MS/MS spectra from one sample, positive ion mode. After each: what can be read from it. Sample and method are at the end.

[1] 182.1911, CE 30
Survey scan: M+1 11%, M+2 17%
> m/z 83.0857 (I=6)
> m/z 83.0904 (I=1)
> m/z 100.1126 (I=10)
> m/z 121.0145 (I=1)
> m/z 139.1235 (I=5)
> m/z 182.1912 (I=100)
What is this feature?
Composition C12H24N+; not identified further. Estimated probability 1.00. Observed at 0.3 min.
Assigned peaks: 83.0857: C6H11+ (C6H13N lost) | 100.1126: C6H14N+ (C6H10 lost) | 182.1912: C12H24N+ precursor

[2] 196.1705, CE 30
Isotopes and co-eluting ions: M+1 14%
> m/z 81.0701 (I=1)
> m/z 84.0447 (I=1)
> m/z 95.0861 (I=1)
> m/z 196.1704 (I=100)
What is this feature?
Composition C12H22NO+; not identified further. Estimated probability 1.00. Observed at 0.5 min.
Assigned peaks: 81.0701: C6H9+ (C6H13NO lost) | 84.0447: C4H6NO+ (C8H16 lost) | 95.0861: C7H11+ (C5H11NO lost) | 196.1704: C12H22NO+ precursor

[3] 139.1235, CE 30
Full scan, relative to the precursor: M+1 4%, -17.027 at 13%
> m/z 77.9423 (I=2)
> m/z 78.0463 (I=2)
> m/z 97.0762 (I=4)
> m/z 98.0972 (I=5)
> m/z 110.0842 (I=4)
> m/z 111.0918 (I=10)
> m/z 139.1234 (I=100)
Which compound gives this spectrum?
Composition C8H15N2+; not identified further. Estimated probability 1.00. Observed at 0.3 min.
Assigned peaks: 78.0463: C6H6+• | 97.0762: C5H9N2+ (C3H6 lost) | 98.0972: C6H12N+ (C2H3N lost) | 111.0918: C6H11N2+ (C2H4 lost) | 139.1234: C8H15N2+ precursor

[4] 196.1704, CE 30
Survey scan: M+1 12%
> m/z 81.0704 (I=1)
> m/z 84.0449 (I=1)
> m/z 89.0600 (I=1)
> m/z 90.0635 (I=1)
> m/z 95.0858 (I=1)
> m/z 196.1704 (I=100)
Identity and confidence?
Composition C12H22NO+; not identified further. Estimated probability 0.95. Observed at 0.4 min.
Assigned peaks: 81.0704: C6H9+ (C6H13NO lost) | 84.0449: C4H6NO+ (C8H16 lost) | 95.0858: C7H11+ (C5H11NO lost) | 196.1704: C12H22NO+ precursor

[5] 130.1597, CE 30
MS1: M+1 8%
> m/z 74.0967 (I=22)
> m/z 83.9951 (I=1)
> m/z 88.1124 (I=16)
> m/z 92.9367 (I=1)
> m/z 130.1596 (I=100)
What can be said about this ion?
Composition C8H20N+; not identified further. Likely class: Organonitrogen compounds. Estimated probability 1.00. Observed at 0.5 min.
Assigned peaks: 74.0967: C4H12N+ (C4H8 lost) | 88.1124: C5H14N+ (C3H6 lost) | 130.1596: C8H20N+ precursor

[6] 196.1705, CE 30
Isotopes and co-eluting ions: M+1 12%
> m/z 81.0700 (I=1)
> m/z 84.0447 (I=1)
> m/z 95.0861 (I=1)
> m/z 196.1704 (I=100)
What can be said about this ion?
Composition C12H22NO+; not identified further. Estimated probability 1.00. Observed at 0.3 min.
Assigned peaks: 81.0700: C6H9+ (C6H13NO lost) | 84.0447: C4H6NO+ (C8H16 lost) | 95.0861: C7H11+ (C5H11NO lost) | 196.1704: C12H22NO+ precursor

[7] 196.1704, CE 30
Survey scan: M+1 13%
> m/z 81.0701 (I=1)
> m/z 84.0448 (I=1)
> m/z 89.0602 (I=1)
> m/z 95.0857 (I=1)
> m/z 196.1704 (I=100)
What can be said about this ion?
Composition C12H22NO+; not identified further. Estimated probability 0.97. Observed at 0.5 min.
Assigned peaks: 81.0701: C6H9+ (C6H13NO lost) | 84.0448: C4H6NO+ (C8H16 lost) | 95.0857: C7H11+ (C5H11NO lost) | 196.1704: C12H22NO+ precursor

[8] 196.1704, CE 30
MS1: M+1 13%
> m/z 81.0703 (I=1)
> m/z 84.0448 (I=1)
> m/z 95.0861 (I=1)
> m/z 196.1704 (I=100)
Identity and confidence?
Composition C12H22NO+; not identified further. Estimated probability 1.00. Observed at 0.4 min.
Assigned peaks: 81.0703: C6H9+ (C6H13NO lost) | 84.0448: C4H6NO+ (C8H16 lost) | 95.0861: C7H11+ (C5H11NO lost) | 196.1704: C12H22NO+ precursor

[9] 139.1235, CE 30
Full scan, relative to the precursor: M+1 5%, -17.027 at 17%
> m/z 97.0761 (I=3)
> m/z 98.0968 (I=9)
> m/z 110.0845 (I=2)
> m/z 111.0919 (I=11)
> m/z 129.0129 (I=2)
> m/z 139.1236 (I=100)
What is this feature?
Composition C8H15N2+; not identified further. Estimated probability 1.00. Observed at 0.4 min.
Assigned peaks: 97.0761: C5H9N2+ (C3H6 lost) | 98.0968: C6H12N+ (C2H3N lost) | 111.0919: C6H11N2+ (C2H4 lost) | 139.1236: C8H15N2+ precursor

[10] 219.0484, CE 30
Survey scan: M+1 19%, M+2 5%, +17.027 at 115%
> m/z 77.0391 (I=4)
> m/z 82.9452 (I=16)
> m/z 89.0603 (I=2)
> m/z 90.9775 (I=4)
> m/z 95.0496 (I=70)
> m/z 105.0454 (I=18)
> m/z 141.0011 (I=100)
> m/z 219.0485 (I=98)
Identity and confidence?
Composition C12H11O2S+; not identified further. Likely class: Benzene and substituted derivatives. Estimated probability 1.00. Observed at 0.3 min.
Assigned peaks: 95.0496: C6H7O+ (C6H4OS lost) | 141.0011: C6H5O2S+ (C6H6 lost) | 219.0485: C12H11O2S+ precursor

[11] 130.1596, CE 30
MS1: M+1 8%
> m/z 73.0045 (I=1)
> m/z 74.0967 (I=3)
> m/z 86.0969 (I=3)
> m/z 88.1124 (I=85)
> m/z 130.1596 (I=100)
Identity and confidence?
Composition C8H20N+; not identified further. Likely class: Organonitrogen compounds. Estimated probability 1.00. Observed at 0.4 min.
Assigned peaks: 88.1124: C5H14N+ (C3H6 lost) | 130.1596: C8H20N+ precursor

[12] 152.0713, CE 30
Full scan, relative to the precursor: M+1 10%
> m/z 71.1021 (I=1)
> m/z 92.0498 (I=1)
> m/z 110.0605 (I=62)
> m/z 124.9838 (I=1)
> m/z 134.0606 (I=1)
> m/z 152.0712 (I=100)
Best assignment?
Composition C8H10NO2+; not identified further. Estimated probability 1.00. Observed at 0.5 min.
Assigned peaks: 110.0605: C6H8NO+ (C2H2O lost) | 152.0712: C8H10NO2+ precursor

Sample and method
Acquired on: Thermo Q Exactive Plus Orbitrap
Run details: run type: pooled QC; method: CSH, positive mode; material: Jejunum
Data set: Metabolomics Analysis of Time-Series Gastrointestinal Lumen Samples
